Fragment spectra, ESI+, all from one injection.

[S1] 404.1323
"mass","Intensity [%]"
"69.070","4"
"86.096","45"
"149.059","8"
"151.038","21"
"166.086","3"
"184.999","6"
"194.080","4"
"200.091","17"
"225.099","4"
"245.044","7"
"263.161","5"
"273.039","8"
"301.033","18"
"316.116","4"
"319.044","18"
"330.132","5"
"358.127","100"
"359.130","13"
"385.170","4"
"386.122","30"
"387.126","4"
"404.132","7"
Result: Likely formula C20H21NO8 ([M+H]+, ion C20H22NO8+). RT 4.0 min.
Peak formulas, by exact mass: 404.132 C20H22NO8+ (precursor); 386.122 C20H20NO7+; 358.127 C19H20NO6+; 330.132 C18H20NO5+; 319.044 C15H11O8+; 316.116 C17H18NO5+; 301.033 C15H9O7+; 273.039 C14H9O6+; 245.044 C13H9O5+; 200.091 C9H14NO4+; 151.038 C8H7O3+; 149.059 C9H9O2+; 86.096 C5H12N+

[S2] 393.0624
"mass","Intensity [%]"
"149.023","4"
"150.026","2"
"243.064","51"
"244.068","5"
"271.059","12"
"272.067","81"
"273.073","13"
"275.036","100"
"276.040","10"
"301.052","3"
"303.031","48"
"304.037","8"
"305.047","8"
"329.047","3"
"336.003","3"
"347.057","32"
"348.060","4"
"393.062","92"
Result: Likely formula C18H16O8S ([M+H]+, ion C18H17O8S+). RT 4.0 min.
Peak formulas, by exact mass: 393.062 C18H17O8S+ (precursor); 347.057 C17H15O6S+; 305.047 C15H13O5S+; 303.031 C15H11O5S+; 275.036 C14H11O4S+; 272.067 C15H12O5+•; 271.059 C15H11O5+; 243.064 C14H11O4+

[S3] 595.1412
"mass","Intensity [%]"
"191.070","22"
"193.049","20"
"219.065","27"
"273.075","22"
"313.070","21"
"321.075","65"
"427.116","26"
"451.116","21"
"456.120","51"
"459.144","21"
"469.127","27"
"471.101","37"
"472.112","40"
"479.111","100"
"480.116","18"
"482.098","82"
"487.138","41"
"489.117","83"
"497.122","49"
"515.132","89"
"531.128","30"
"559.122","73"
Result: Likely formula C30H26O13 ([M+H]+, ion C30H27O13+). RT 4.1 min.
Peak formulas, by exact mass: 559.122 C30H23O11+; 531.128 C29H23O10+; 515.132 C29H23O9+; 497.122 C29H21O8+; 489.117 C27H21O9+; 487.138 C28H23O8+; 482.098 C28H18O8+•; 479.111 C29H19O7+; 469.127 C28H21O7+; 459.144 C27H23O7+; 456.120 C27H20O7+•; 451.116 C28H19O6+; 427.116 C26H19O6+; 321.075 C19H13O5+; 313.070 C17H13O6+; 273.075 C15H13O5+; 219.065 C12H11O4+; 193.049 C10H9O4+; 191.070 C11H11O3+

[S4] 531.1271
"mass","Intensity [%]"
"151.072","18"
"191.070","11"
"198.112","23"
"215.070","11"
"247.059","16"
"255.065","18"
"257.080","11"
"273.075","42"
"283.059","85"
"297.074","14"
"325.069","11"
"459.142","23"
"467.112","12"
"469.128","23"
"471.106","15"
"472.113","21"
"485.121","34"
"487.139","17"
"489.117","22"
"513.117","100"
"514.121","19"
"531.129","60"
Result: Ion formula C29H23O10+; adduct and structure open. RT 4.1 min.
Peak formulas, by exact mass: 531.129 C29H23O10+ (precursor); 513.117 C29H21O9+; 489.117 C27H21O9+; 487.139 C28H23O8+; 485.121 C28H21O8+; 472.113 C27H20O8+•; 471.106 C27H19O8+; 469.128 C28H21O7+; 467.112 C28H19O7+; 459.142 C27H23O7+; 325.069 C18H13O6+; 297.074 C17H13O5+; 283.059 C16H11O5+; 273.075 C15H13O5+; 257.080 C15H13O4+; 255.065 C15H11O4+; 247.059 C13H11O5+; 215.070 C13H11O3+; 191.070 C11H11O3+

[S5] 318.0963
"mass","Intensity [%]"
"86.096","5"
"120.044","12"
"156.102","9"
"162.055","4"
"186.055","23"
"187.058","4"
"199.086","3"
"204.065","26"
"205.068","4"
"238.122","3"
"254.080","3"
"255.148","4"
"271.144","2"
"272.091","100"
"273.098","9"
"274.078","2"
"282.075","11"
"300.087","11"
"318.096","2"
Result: Likely formula C16H15NO6 ([M+H]+, ion C16H16NO6+). RT 4.2 min.
Peak formulas, by exact mass: 318.096 C16H16NO6+ (precursor); 300.087 C16H14NO5+; 282.075 C16H12NO4+; 272.091 C15H14NO4+; 204.065 C11H10NO3+; 186.055 C11H8NO2+; 120.044 C7H6NO+

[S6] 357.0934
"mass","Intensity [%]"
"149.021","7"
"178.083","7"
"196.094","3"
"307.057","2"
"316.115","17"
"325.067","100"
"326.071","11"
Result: Likely formula C17H18O7 ([M+Na]+, ion C17H18NaO7+). RT 4.3 min.
Peak formulas, by exact mass: 325.067 C16H14NaO6+; 149.021 C6H6NaO3+

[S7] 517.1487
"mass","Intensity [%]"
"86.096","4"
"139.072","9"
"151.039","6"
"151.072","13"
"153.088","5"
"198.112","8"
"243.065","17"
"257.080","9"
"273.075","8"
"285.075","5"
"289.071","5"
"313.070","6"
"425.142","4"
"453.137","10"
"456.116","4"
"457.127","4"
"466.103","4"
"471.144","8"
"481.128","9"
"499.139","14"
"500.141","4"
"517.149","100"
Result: Level 4: C20H19F2N10O5+. RT 4.3 min.
Peak formulas, by exact mass: 517.149 C20H19F2N10O5+ (precursor); 499.139 C20H17F2N10O4+; 481.128 C20H15F2N10O3+; 471.144 C19H17F2N10O3+; 466.103 C19H12F2N10O3+•; 457.127 C18H15F2N10O3+; 456.116 C18H15FN9O5+; 453.137 C18H17N10O5+; 313.070 C11H6FN10O+; 198.112 C10H16NO3+; 151.039 C8H7O3+; 86.096 C5H12N+

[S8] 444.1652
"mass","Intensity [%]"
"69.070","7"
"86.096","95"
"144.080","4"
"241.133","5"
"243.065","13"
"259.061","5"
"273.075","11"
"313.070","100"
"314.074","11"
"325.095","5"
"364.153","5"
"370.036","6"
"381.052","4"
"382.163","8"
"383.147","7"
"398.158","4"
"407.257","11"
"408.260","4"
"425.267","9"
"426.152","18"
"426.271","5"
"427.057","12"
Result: Likely formula C23H25NO8 ([M+H]+, ion C23H26NO8+). RT 4.3 min.
Peak formulas, by exact mass: 426.152 C23H24NO7+; 383.147 C22H23O6+; 382.163 C22H24NO5+; 364.153 C22H22NO4+; 313.070 C17H13O6+; 273.075 C15H13O5+; 243.065 C14H11O4+; 144.080 C10H10N+; 86.096 C5H12N+; 69.070 C5H9+

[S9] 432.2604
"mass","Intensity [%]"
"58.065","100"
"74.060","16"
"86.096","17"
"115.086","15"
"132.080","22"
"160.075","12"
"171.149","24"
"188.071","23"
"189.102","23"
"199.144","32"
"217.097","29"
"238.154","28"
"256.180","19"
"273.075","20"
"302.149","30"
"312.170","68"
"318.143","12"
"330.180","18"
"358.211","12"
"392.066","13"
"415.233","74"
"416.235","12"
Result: [M+NH4]+ of C22H30N4O4: Tentoxin, CC(C)CC1NC(=O)C(C)N(C)C(=O)CNC(=O)C(=Cc2ccccc2)N(C)C1=O, or an isomer much like it. RT 4.4 min.
Peak formulas, by exact mass: 415.233 C22H31N4O4+; 358.211 C20H28N3O3+; 330.180 C18H24N3O3+; 318.143 C16H20N3O4+; 312.170 C18H22N3O2+; 302.149 C16H20N3O3+; 256.180 C16H22N3+; 238.154 C12H20N3O2+; 217.097 C12H13N2O2+; 199.144 C10H19N2O2+; 189.102 C11H13N2O+; 188.071 C11H10NO2+; 171.149 C9H19N2O+; 160.075 C10H10NO+; 132.080 C9H10N+; 115.086 C5H11N2O+; 86.096 C5H12N+; 74.060 C3H8NO+; 58.065 C3H8N+
Candidates for C22H30N4O4 [M+NH4]+, with the chance of each: Tentoxin, CC(C)CC1NC(=O)C(C)N(C)C(=O)CNC(=O)C(=Cc2ccccc2)N(C)C1=O, p=0.48; CC(C)CC1NC(=O)C(=Cc2ccccc2)N(C)C(=O)CNC(=O)C(C)N(C)C1=O, p=0.03; none of these, p=0.49

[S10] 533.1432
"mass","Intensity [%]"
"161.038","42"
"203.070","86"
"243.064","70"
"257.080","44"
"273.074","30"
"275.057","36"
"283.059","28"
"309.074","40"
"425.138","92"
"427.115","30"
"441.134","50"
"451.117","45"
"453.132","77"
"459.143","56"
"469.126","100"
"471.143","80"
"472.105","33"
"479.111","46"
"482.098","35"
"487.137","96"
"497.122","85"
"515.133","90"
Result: Likely formula C29H24O10 ([M+H]+, ion C29H25O10+). RT 4.4 min.
Peak formulas, by exact mass: 515.133 C29H23O9+; 497.122 C29H21O8+; 487.137 C28H23O8+; 482.098 C28H18O8+•; 479.111 C29H19O7+; 471.143 C28H23O7+; 469.126 C28H21O7+; 459.143 C27H23O7+; 453.132 C28H21O6+; 451.117 C28H19O6+; 425.138 C27H21O5+; 309.074 C18H13O5+; 283.059 C16H11O5+; 273.074 C15H13O5+; 257.080 C15H13O4+; 243.064 C14H11O4+; 203.070 C12H11O3+

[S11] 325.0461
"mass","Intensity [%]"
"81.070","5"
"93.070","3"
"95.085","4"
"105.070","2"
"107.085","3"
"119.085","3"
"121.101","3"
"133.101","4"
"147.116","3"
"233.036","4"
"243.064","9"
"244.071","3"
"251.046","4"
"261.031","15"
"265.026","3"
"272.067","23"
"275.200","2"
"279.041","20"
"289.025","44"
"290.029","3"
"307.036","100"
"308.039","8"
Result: Likely formula C15H13ClO6 ([M+H]+, ion C15H14ClO6+). RT 4.5 min.
Peak formulas, by exact mass: 307.036 C15H12ClO5+; 289.025 C15H10ClO4+; 279.041 C14H12ClO4+; 272.067 C15H12O5+•; 261.031 C14H10ClO3+; 243.064 C14H11O4+; 95.085 C7H11+; 81.070 C6H9+

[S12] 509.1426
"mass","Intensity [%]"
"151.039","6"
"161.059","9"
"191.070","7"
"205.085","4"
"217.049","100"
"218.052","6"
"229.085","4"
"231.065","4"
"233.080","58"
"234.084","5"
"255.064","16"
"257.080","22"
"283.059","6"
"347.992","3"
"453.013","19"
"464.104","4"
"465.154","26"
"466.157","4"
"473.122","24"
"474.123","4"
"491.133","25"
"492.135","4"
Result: Best ion formula, uncertain: C27H25O10+. RT 4.5 min.
Peak formulas, by exact mass: 491.133 C27H23O9+; 473.122 C27H21O8+; 465.154 C26H25O8+; 283.059 C16H11O5+; 257.080 C15H13O4+; 255.064 C15H11O4+; 233.080 C13H13O4+; 217.049 C12H9O4+; 191.070 C11H11O3+; 161.059 C10H9O2+; 151.039 C8H7O3+

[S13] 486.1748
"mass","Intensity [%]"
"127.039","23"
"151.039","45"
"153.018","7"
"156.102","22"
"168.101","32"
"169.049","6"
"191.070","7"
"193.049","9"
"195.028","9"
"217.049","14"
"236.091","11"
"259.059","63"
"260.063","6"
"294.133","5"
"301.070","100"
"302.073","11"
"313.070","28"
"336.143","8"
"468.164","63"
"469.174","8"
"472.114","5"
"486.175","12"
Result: Best ion formula, uncertain: C25H28NO9+. RT 4.5 min.
Peak formulas, by exact mass: 486.175 C25H28NO9+ (precursor); 468.164 C25H26NO8+; 336.143 C17H22NO6+; 313.070 C17H13O6+; 301.070 C16H13O6+; 294.133 C15H20NO5+; 259.059 C14H11O5+; 236.091 C12H14NO4+; 217.049 C12H9O4+; 195.028 C9H7O5+; 193.049 C10H9O4+; 191.070 C11H11O3+; 169.049 C8H9O4+; 168.101 C9H14NO2+; 156.102 C8H14NO2+; 153.018 C7H5O4+; 151.039 C8H7O3+; 127.039 C6H7O3+

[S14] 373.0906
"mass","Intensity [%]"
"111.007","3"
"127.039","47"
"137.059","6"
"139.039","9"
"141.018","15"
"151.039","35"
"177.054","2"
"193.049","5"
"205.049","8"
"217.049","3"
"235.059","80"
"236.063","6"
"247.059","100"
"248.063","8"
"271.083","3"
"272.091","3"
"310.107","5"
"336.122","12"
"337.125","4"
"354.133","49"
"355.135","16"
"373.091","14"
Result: Likely formula C19H16O8 ([M+H]+, ion C19H17O8+). RT 4.5 min.
Peak formulas, by exact mass: 373.091 C19H17O8+ (precursor); 247.059 C13H11O5+; 235.059 C12H11O5+; 205.049 C11H9O4+; 193.049 C10H9O4+; 151.039 C8H7O3+; 141.018 C6H5O4+; 139.039 C7H7O3+; 137.059 C8H9O2+; 127.039 C6H7O3+

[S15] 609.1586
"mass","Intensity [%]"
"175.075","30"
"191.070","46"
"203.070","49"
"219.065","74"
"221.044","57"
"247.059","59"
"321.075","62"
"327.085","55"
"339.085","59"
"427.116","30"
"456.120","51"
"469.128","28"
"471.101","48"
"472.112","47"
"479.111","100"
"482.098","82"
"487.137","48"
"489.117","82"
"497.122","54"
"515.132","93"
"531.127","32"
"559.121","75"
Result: Best ion formula, uncertain: C31H29O13+. RT 4.5 min.
Peak formulas, by exact mass: 559.121 C30H23O11+; 531.127 C29H23O10+; 515.132 C29H23O9+; 497.122 C29H21O8+; 489.117 C27H21O9+; 487.137 C28H23O8+; 482.098 C28H18O8+•; 479.111 C29H19O7+; 469.128 C28H21O7+; 456.120 C27H20O7+•; 427.116 C26H19O6+; 339.085 C19H15O6+; 327.085 C18H15O6+; 321.075 C19H13O5+; 247.059 C13H11O5+; 221.044 C11H9O5+; 219.065 C12H11O4+; 203.070 C12H11O3+; 191.070 C11H11O3+; 175.075 C11H11O2+

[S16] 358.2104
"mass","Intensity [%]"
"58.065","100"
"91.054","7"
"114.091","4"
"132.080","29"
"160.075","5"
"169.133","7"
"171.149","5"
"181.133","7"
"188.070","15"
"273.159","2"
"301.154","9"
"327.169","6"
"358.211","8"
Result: Best ion formula, uncertain: C20H28N3O3+. RT 4.6 min.
Peak formulas, by exact mass: 358.211 C20H28N3O3+ (precursor); 327.169 C19H23N2O3+; 301.154 C17H21N2O3+; 188.070 C11H10NO2+; 181.133 C10H17N2O+; 171.149 C9H19N2O+; 169.133 C9H17N2O+; 160.075 C10H10NO+; 132.080 C9H10N+; 114.091 C6H12NO+; 91.054 C7H7+; 58.065 C3H8N+

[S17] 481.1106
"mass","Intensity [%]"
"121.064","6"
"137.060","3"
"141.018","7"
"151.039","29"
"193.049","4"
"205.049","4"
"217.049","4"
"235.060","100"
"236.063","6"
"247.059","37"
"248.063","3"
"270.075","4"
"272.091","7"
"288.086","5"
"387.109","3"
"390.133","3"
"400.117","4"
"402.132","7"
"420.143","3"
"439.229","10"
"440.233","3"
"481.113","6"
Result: Likely formula C25H20O10 ([M+H]+, ion C25H21O10+). RT 4.7 min.
Peak formulas, by exact mass: 481.113 C25H21O10+ (precursor); 247.059 C13H11O5+; 235.060 C12H11O5+; 193.049 C10H9O4+; 151.039 C8H7O3+; 141.018 C6H5O4+; 121.064 C8H9O+

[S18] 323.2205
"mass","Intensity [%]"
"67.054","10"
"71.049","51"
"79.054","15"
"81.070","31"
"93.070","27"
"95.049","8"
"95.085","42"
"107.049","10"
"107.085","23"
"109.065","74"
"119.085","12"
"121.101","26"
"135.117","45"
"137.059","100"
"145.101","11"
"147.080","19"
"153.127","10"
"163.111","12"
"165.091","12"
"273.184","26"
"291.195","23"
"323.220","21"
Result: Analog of 5-(1,2,4a,5-tetramethyl-7-oxo-3,4,8,8a-tetrahydro-2H-naphthalen-1-yl)-3-methylpentanoic acid (CC1=CC(=O)CC2C1(C)CCC(C)C2(C)CCC(C)CC(=O)O); mass difference +1.9793, +O -CH2. (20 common, 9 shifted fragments) Likely C19H30O4, observed as [M+H]+. The link is tentative. RT 4.7 min.
Peak formulas, by exact mass: 323.220 C19H31O4+ (precursor); 165.091 C10H13O2+; 163.111 C11H15O+; 147.080 C10H11O+; 145.101 C11H13+; 137.059 C8H9O2+; 135.117 C10H15+; 121.101 C9H13+; 119.085 C9H11+; 109.065 C7H9O+; 107.085 C8H11+; 107.049 C7H7O+; 95.085 C7H11+; 95.049 C6H7O+; 93.070 C7H9+; 81.070 C6H9+; 79.054 C6H7+; 71.049 C4H7O+; 67.054 C5H7+

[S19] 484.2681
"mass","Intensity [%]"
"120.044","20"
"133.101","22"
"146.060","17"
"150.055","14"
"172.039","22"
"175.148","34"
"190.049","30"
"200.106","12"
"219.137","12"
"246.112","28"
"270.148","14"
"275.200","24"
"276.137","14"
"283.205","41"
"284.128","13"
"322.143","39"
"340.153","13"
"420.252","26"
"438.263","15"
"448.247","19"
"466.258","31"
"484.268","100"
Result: Ion formula C28H38NO6+; adduct and structure open. RT 4.7 min.
Peak formulas, by exact mass: 484.268 C28H38NO6+ (precursor); 466.258 C28H36NO5+; 448.247 C28H34NO4+; 438.263 C27H36NO4+; 420.252 C27H34NO3+; 340.153 C20H22NO4+; 322.143 C20H20NO3+; 284.128 C17H18NO3+; 283.205 C20H27O+; 276.137 C19H18NO+; 275.200 C18H27O2+; 270.148 C17H20NO2+; 246.112 C14H16NO3+; 219.137 C14H19O2+; 200.106 C13H14NO+; 190.049 C10H8NO3+; 175.148 C13H19+; 172.039 C10H6NO2+; 150.055 C8H8NO2+; 146.060 C9H8NO+; 133.101 C10H13+; 120.044 C7H6NO+

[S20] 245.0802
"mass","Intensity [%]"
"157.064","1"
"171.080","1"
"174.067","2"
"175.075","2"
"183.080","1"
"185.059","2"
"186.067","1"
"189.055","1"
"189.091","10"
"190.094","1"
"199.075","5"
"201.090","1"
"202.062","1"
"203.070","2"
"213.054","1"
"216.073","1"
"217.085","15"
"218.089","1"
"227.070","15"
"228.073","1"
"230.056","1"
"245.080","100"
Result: Level 3: related to the [M+H-2H2O]+ ion of 8-hydroxy-3-(4-oxopentyl)-3,4-dihydroisochromen-1-one, CC(=O)CCCC1Cc2cccc(O)c2C(=O)O1, with +O2 (+31.9898 Da). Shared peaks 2, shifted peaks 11. Ion formula C14H13O4+. Treat the relationship as a lead only. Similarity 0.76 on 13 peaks. RT 4.8 min.
Peak formulas, by exact mass: 245.080 C14H13O4+ (precursor); 227.070 C14H11O3+; 217.085 C13H13O3+; 203.070 C12H11O3+; 199.075 C13H11O2+; 189.091 C12H13O2+; 189.055 C11H9O3+; 185.059 C12H9O2+; 183.080 C13H11O+; 175.075 C11H11O2+; 174.067 C11H10O2+•; 171.080 C12H11O+; 157.064 C11H9O+

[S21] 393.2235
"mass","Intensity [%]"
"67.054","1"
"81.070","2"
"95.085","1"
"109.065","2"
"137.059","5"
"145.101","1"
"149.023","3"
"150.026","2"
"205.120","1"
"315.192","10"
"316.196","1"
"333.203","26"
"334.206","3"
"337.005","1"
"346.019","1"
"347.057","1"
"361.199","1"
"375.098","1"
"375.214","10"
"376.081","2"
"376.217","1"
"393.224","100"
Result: Likely formula C20H34O6 ([M+Na]+, ion C20H34NaO6+). RT 4.9 min.
Peak formulas, by exact mass: 393.224 C20H34NaO6+ (precursor); 375.214 C20H32NaO5+; 333.203 C18H30NaO4+; 315.192 C18H28NaO3+; 149.023 C8H5O3+; 137.059 C8H9O2+; 109.065 C7H9O+; 81.070 C6H9+

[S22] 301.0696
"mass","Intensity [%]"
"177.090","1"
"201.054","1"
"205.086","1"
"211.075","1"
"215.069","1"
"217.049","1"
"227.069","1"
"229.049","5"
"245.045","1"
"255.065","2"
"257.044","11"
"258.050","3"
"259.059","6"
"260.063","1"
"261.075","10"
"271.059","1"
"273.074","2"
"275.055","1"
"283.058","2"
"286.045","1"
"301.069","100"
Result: Ion formula C16H13O6+; adduct and structure open. RT 4.9 min.
Peak formulas, by exact mass: 301.069 C16H13O6+ (precursor); 283.058 C16H11O5+; 275.055 C14H11O6+; 273.074 C15H13O5+; 271.059 C15H11O5+; 259.059 C14H11O5+; 257.044 C14H9O5+; 255.065 C15H11O4+; 245.045 C13H9O5+; 229.049 C13H9O4+; 227.069 C14H11O3+; 217.049 C12H9O4+; 215.069 C13H11O3+; 211.075 C14H11O2+; 201.054 C12H9O3+

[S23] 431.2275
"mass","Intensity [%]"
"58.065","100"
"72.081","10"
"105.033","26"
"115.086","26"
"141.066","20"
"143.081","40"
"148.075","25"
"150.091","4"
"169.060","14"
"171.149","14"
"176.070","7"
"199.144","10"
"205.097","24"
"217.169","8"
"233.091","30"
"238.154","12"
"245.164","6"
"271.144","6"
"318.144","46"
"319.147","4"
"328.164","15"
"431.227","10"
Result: Likely formula C22H30N4O5 ([M+H]+, ion C22H31N4O5+). RT 4.9 min.
Peak formulas, by exact mass: 431.227 C22H31N4O5+ (precursor); 328.164 C18H22N3O3+; 318.144 C16H20N3O4+; 271.144 C16H19N2O2+; 245.164 C15H21N2O+; 238.154 C12H20N3O2+; 233.091 C12H13N2O3+; 217.169 C14H21N2+; 205.097 C11H13N2O2+; 199.144 C10H19N2O2+; 176.070 C10H10NO2+; 171.149 C9H19N2O+; 169.060 C7H9N2O3+; 148.075 C9H10NO+; 143.081 C6H11N2O2+; 141.066 C6H9N2O2+; 115.086 C5H11N2O+; 105.033 C7H5O+; 72.081 C4H10N+; 58.065 C3H8N+

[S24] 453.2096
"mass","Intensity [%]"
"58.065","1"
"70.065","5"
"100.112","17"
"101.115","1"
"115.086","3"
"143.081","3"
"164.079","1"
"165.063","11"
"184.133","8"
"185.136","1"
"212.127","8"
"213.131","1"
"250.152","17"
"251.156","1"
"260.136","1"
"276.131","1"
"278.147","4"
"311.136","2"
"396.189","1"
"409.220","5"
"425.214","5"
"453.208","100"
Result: Likely formula C22H30N4O5 ([M+Na]+, ion C22H30N4NaO5+). This ion alone may not settle the call. RT 4.9 min.
Peak formulas, by exact mass: 453.208 C22H30N4NaO5+ (precursor); 425.214 C21H30N4NaO4+; 409.220 C21H30N4NaO3+; 396.189 C20H27N3NaO4+; 311.136 C16H20N2NaO3+; 278.147 C12H21N3NaO3+; 276.131 C12H19N3NaO3+; 260.136 C12H19N3NaO2+; 250.152 C11H21N3NaO2+; 212.127 C11H18NO3+; 184.133 C10H18NO2+; 165.063 C6H10N2NaO2+; 164.079 C6H11N3NaO+; 143.081 C6H11N2O2+; 115.086 C5H11N2O+; 100.112 C6H14N+; 70.065 C4H8N+; 58.065 C3H8N+

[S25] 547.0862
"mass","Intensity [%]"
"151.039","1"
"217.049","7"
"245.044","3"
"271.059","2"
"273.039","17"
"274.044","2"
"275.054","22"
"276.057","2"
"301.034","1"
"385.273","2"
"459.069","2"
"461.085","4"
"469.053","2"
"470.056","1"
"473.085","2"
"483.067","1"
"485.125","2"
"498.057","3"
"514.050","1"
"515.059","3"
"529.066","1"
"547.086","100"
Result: Likely formula C28H18O12 ([M+H]+, ion C28H19O12+). RT 5.0 min.
Peak formulas, by exact mass: 547.086 C28H19O12+ (precursor); 515.059 C27H15O11+; 498.057 C27H14O10+•; 473.085 C26H17O9+; 461.085 C25H17O9+; 459.069 C25H15O9+; 301.034 C15H9O7+; 275.054 C14H11O6+; 273.039 C14H9O6+; 271.059 C15H11O5+; 245.044 C13H9O5+; 217.049 C12H9O4+; 151.039 C8H7O3+

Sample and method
Sample origin: Alternaria
Acquired on: Q Exactive
Time: 3 weeks
Method: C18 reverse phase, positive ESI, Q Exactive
Material: fungal culture extract
Extract: ethyl acetate
Data set: Chemical and Genetic Fungal Diversity
